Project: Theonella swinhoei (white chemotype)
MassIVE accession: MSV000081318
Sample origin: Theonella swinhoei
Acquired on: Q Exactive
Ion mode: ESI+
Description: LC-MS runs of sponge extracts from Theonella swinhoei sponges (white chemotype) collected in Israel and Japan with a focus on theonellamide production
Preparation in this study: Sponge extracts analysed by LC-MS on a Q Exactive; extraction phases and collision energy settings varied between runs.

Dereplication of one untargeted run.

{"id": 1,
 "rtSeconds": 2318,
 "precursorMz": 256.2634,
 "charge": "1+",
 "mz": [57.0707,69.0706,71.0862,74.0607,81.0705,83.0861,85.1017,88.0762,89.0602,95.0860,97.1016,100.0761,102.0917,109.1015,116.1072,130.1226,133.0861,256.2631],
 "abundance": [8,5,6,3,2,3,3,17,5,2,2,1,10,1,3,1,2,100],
 "ann": ["C4H9+","C5H9+","C5H11+","C3H8NO+","C6H9+","C6H11+","C6H13+","C4H10NO+","","C7H11+","C7H13+","C5H10NO+","C5H12NO+","C8H13+","C6H14NO+","C7H16NO+","","C16H34NO+ precursor"]}
ID: Level 2: Palmitamide | C16H33NO | [M+H]+ | CCCCCCCCCCCCCCCC(N)=O Shorthand FA 16:0 amide. The spectrum does not place double bonds or branches.

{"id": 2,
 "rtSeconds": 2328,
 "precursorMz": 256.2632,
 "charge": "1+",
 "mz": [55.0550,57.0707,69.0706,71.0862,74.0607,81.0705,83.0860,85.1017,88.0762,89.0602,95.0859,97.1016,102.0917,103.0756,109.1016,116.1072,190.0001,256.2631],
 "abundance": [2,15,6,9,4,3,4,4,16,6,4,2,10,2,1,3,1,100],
 "ann": ["C4H7+","C4H9+","C5H9+","C5H11+","C3H8NO+","C6H9+","C6H11+","C6H13+","C4H10NO+","","C7H11+","C7H13+","C5H12NO+","","C8H13+","C6H14NO+","","C16H34NO+ precursor"]}
ID: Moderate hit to Palmitamide, CCCCCCCCCCCCCCCC(N)=O; C16H33NO as [M+H]+. The formula is firmer than the structure. Lipid shorthand: FA 16:0 amide. Chain isomers are possible.

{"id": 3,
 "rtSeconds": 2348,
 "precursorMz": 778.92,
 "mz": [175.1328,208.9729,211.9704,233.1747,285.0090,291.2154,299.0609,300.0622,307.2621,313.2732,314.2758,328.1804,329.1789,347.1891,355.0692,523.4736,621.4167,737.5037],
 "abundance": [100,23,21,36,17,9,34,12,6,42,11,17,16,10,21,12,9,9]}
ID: Not annotated.

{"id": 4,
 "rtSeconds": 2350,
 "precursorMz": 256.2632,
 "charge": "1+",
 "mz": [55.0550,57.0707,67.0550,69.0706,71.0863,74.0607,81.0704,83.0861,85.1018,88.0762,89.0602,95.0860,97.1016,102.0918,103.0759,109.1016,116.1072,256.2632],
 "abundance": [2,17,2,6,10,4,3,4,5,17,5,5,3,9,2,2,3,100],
 "ann": ["C4H7+","C4H9+","C5H7+","C5H9+","C5H11+","C3H8NO+","C6H9+","C6H11+","C6H13+","C4H10NO+","","C7H11+","C7H13+","C5H12NO+","","","C6H14NO+","C16H34NO+ precursor"]}
ID: C16H33NO, [M+H]+: Palmitamide or an isomer (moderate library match). CCCCCCCCCCCCCCCC(N)=O Shorthand FA 16:0 amide. Branching and double-bond position are not determined by this spectrum.

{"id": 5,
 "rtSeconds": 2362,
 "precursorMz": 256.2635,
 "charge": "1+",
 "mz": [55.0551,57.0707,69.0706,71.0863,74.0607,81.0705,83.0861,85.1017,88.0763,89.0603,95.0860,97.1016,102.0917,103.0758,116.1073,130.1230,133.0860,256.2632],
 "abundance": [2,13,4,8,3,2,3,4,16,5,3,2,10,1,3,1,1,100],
 "ann": ["C4H7+","C4H9+","C5H9+","C5H11+","C3H8NO+","C6H9+","C6H11+","C6H13+","C4H10NO+","","C7H11+","C7H13+","C5H12NO+","","C6H14NO+","C7H16NO+","","C16H34NO+ precursor"]}
ID: Putatively Palmitamide (C16H33NO, [M+H]+): CCCCCCCCCCCCCCCC(N)=O Chain isomers are possible.

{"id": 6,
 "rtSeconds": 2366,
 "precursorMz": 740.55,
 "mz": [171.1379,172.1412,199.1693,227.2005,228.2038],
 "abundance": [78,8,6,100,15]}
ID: Not annotated.

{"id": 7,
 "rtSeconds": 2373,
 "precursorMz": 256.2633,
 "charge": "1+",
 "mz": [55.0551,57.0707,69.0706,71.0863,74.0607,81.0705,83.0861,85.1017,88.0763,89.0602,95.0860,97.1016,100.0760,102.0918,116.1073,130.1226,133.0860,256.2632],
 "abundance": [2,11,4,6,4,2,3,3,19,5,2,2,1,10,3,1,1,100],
 "ann": ["C4H7+","C4H9+","C5H9+","C5H11+","C3H8NO+","C6H9+","C6H11+","C6H13+","C4H10NO+","","C7H11+","C7H13+","C5H10NO+","C5H12NO+","C6H14NO+","C7H16NO+","","C16H34NO+ precursor"]}
ID: [M+H]+ of Palmitamide (C16H33NO); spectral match. CCCCCCCCCCCCCCCC(N)=O The spectrum does not place double bonds or branches.

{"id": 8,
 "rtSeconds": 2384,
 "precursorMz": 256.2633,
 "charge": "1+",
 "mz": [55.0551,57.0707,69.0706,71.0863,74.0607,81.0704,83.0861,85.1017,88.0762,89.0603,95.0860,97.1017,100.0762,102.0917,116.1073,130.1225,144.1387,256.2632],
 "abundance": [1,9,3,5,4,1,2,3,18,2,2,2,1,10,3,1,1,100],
 "ann": ["C4H7+","C4H9+","C5H9+","C5H11+","C3H8NO+","C6H9+","C6H11+","C6H13+","C4H10NO+","","C7H11+","C7H13+","C5H10NO+","C5H12NO+","C6H14NO+","C7H16NO+","C8H18NO+","C16H34NO+ precursor"]}
ID: Level 2: Palmitamide | C16H33NO | [M+H]+ | CCCCCCCCCCCCCCCC(N)=O Branching and double-bond position are not determined by this spectrum.

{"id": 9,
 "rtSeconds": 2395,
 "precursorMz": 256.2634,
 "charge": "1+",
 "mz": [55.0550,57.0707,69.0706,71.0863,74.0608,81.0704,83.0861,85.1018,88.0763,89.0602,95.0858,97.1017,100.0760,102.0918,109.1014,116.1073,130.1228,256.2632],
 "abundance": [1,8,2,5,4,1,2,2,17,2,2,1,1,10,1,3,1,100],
 "ann": ["C4H7+","C4H9+","C5H9+","C5H11+","C3H8NO+","C6H9+","C6H11+","C6H13+","C4H10NO+","","C7H11+","C7H13+","C5H10NO+","C5H12NO+","C8H13+","C6H14NO+","C7H16NO+","C16H34NO+ precursor"]}
ID: Neutral formula C16H33NO ([M+H]+); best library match Palmitamide, SMILES CCCCCCCCCCCCCCCC(N)=O. Lipid shorthand: FA 16:0 amide. Chain, branch and double-bond positions are not determined.

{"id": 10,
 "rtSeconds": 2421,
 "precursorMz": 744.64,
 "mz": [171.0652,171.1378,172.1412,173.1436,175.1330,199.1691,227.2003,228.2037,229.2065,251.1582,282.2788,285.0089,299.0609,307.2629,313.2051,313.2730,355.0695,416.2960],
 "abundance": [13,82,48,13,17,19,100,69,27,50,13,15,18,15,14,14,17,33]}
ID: Not annotated.

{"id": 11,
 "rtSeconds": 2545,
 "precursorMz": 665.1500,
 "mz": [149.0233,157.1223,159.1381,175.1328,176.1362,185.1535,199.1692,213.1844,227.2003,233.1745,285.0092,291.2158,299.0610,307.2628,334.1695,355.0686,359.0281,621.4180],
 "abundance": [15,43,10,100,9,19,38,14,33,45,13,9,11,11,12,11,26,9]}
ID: Unknown.

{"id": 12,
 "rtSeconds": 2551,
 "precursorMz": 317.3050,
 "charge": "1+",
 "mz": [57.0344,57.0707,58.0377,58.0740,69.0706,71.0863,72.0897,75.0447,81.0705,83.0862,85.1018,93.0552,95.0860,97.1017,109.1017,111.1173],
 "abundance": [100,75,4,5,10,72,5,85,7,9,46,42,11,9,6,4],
 "ann": ["C3H5O+","C4H9+","","","C5H9+","C5H11+","","C3H7O2+","","","C6H13+","C3H9O3+","","C7H13+","",""]}
ID: Tentative: MG O-16:0 (C19H40O3, [M+H]+).

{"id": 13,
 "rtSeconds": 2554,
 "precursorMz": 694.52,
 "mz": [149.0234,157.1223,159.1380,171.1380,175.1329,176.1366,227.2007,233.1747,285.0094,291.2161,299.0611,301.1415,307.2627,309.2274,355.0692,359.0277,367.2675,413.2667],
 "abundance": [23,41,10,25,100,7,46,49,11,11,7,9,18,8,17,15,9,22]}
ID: Not annotated.

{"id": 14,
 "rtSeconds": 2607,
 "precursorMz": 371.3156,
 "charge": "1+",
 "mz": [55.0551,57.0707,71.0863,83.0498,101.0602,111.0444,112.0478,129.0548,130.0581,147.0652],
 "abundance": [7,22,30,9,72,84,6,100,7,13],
 "ann": ["C4H7+","C4H9+","C5H11+","C5H7O+","C5H9O2+","C6H7O2+","","C6H9O3+","","C6H11O4+"]}
ID: [M+H]+ of Di(2-ethylhexyl) adipate (C22H42O4); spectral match. CCCCC(CC)COC(=O)CCCCC(=O)OCC(CC)CCCC

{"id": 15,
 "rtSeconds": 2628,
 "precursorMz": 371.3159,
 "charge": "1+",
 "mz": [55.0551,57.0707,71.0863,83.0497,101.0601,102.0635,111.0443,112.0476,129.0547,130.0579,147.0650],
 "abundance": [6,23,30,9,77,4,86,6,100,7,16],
 "ann": ["C4H7+","C4H9+","C5H11+","C5H7O+","C5H9O2+","","C6H7O2+","","C6H9O3+","","C6H11O4+"]}
ID: C22H42O4, seen as [M+H]+. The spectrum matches Di(2-ethylhexyl) adipate, CCCCC(CC)COC(=O)CCCCC(=O)OCC(CC)CCCC (MSI level 2).

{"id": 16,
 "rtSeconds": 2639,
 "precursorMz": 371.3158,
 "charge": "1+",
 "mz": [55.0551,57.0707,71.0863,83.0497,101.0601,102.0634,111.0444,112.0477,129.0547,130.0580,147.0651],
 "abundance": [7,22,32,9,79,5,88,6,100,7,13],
 "ann": ["C4H7+","C4H9+","C5H11+","C5H7O+","C5H9O2+","","C6H7O2+","","C6H9O3+","","C6H11O4+"]}
ID: [M+H]+, C22H42O4, CCCCC(CC)COC(=O)CCCCC(=O)OCC(CC)CCCC, Di(2-ethylhexyl) adipate [level 2]

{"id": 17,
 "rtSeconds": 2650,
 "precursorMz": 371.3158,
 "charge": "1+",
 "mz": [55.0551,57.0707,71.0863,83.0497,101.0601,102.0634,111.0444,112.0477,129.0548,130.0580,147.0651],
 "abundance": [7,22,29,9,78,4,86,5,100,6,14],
 "ann": ["C4H7+","C4H9+","C5H11+","C5H7O+","C5H9O2+","","C6H7O2+","","C6H9O3+","","C6H11O4+"]}
ID: C22H42O4, seen as [M+H]+. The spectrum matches Di(2-ethylhexyl) adipate, CCCCC(CC)COC(=O)CCCCC(=O)OCC(CC)CCCC (MSI level 2).

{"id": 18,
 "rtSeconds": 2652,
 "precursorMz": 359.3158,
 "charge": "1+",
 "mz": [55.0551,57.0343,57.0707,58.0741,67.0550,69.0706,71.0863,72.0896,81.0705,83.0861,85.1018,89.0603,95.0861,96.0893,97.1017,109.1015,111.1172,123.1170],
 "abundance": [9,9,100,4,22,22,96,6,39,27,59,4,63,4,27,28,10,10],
 "ann": ["C4H7+","C3H5O+","C4H9+","","C5H7+","C5H9+","C5H11+","","C6H9+","C6H11+","C6H13+","","C7H11+","","C7H13+","C8H13+","C8H15+","C9H15+"]}
ID: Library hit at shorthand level: MG 18:0 | C21H42O4 | [M+H]+.

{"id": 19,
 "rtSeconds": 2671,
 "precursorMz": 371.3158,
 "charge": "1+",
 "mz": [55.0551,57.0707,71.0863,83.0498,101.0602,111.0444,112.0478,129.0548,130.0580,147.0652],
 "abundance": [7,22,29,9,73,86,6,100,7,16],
 "ann": ["C4H7+","C4H9+","C5H11+","C5H7O+","C5H9O2+","C6H7O2+","","C6H9O3+","","C6H11O4+"]}
ID: [M+H]+ of Di(2-ethylhexyl) adipate (C22H42O4); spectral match. CCCCC(CC)COC(=O)CCCCC(=O)OCC(CC)CCCC A positional isomer or stereoisomer could give the same spectrum.

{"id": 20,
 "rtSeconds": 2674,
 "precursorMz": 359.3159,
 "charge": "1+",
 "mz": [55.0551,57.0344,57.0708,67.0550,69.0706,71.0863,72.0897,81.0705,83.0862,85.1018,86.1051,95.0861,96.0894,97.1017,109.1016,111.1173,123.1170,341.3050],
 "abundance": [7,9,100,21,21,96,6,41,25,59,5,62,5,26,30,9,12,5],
 "ann": ["C4H7+","C3H5O+","C4H9+","C5H7+","C5H9+","C5H11+","","C6H9+","C6H11+","C6H13+","","C7H11+","","C7H13+","C8H13+","C8H15+","C9H15+","C21H41O3+"]}
ID: C21H42O4, seen as [M+H]+: MG 18:0.

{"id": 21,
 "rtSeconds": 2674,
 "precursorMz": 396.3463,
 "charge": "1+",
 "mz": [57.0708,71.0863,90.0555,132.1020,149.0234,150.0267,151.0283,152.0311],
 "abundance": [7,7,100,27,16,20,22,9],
 "ann": ["C4H9+","","C3H8NO2+","C6H14NO2+","","","",""]}
ID: [M+H]+ of C24H45NO3. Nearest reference: FA 21:1 amide of alanine; the fit is partial.

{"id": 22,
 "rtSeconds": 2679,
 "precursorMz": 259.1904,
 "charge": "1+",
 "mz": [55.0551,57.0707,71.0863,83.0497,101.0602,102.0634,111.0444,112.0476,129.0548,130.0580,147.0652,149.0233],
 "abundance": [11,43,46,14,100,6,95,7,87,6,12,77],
 "ann": ["C4H7+","C4H9+","","C5H7O+","C5H9O2+","","C6H7O2+","","C6H9O3+","","C6H11O4+",""]}
ID: [M+H]+ of C14H26O4. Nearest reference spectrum dibutyladipate, CCCCOC(=O)CCCCC(=O)OCCCC; the fit is partial, so an isomer is as likely.

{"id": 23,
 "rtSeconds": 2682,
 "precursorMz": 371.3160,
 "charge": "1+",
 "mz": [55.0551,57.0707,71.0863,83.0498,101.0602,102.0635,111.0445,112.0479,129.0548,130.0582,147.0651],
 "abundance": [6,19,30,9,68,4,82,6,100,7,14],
 "ann": ["C4H7+","C4H9+","C5H11+","C5H7O+","C5H9O2+","","C6H7O2+","","C6H9O3+","","C6H11O4+"]}
ID: Neutral formula C22H42O4 ([M+H]+); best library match Di(2-ethylhexyl) adipate, SMILES CCCCC(CC)COC(=O)CCCCC(=O)OCC(CC)CCCC.

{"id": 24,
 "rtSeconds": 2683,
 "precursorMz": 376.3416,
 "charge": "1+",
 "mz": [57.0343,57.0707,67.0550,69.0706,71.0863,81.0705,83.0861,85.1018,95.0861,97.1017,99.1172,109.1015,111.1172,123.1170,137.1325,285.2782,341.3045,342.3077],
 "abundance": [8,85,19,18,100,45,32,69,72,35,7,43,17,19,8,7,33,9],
 "ann": ["","","","","C5H11+","C6H9+","C6H11+","C6H13+","C7H11+","C7H13+","C7H15+","C8H13+","C8H15+","C9H15+","C10H17+","","",""]}
ID: [M+NH4]+ of C21H42O4. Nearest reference: MG 18:0; the fit is partial. Branching and the place of the chain on the backbone are not determined.

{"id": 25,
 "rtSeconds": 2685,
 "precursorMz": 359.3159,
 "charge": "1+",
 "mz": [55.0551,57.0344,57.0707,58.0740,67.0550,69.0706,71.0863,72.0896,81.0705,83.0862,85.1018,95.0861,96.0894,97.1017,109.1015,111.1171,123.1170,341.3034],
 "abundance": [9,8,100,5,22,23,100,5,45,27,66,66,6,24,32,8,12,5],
 "ann": ["C4H7+","C3H5O+","C4H9+","","C5H7+","C5H9+","C5H11+","","C6H9+","C6H11+","C6H13+","C7H11+","","C7H13+","C8H13+","C8H15+","C9H15+",""]}
ID: MG 18:0, C21H42O4, [M+H]+ (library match).

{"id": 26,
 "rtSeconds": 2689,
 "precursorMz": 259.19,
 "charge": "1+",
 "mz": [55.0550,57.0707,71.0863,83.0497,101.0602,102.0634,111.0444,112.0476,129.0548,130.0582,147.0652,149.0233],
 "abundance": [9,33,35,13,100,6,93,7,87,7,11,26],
 "ann": ["C4H7+","C4H9+","","C5H7O+","C5H9O2+","","C6H7O2+","","C6H9O3+","","C6H11O4+",""]}
ID: dibutyladipate, C14H26O4, [M+H]+, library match (level 2). SMILES CCCCOC(=O)CCCCC(=O)OCCCC

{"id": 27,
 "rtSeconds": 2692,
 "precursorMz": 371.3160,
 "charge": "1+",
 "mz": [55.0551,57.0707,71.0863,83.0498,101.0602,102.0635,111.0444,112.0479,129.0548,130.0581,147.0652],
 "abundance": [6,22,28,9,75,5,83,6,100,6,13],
 "ann": ["C4H7+","C4H9+","C5H11+","C5H7O+","C5H9O2+","","C6H7O2+","","C6H9O3+","","C6H11O4+"]}
ID: Putatively Di(2-ethylhexyl) adipate (C22H42O4, [M+H]+): CCCCC(CC)COC(=O)CCCCC(=O)OCC(CC)CCCC

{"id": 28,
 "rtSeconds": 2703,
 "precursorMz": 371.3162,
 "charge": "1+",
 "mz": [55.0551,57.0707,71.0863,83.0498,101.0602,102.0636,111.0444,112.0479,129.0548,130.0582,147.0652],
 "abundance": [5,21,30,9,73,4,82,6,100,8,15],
 "ann": ["C4H7+","C4H9+","C5H11+","C5H7O+","C5H9O2+","","C6H7O2+","","C6H9O3+","","C6H11O4+"]}
ID: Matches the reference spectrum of Di(2-ethylhexyl) adipate. Formula C22H42O4, ion [M+H]+, structure CCCCC(CC)COC(=O)CCCCC(=O)OCC(CC)CCCC.

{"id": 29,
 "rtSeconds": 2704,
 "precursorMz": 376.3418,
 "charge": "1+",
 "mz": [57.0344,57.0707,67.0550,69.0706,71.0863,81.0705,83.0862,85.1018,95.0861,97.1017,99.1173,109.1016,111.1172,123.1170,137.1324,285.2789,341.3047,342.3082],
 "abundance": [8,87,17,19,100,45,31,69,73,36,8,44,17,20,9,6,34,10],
 "ann": ["","","","","C5H11+","C6H9+","C6H11+","C6H13+","C7H11+","C7H13+","C7H15+","C8H13+","C8H15+","C9H15+","C10H17+","C18H37O2+","",""]}
ID: Level 3: C21H42O4 | [M+NH4]+ | MG 18:0 or isomer.
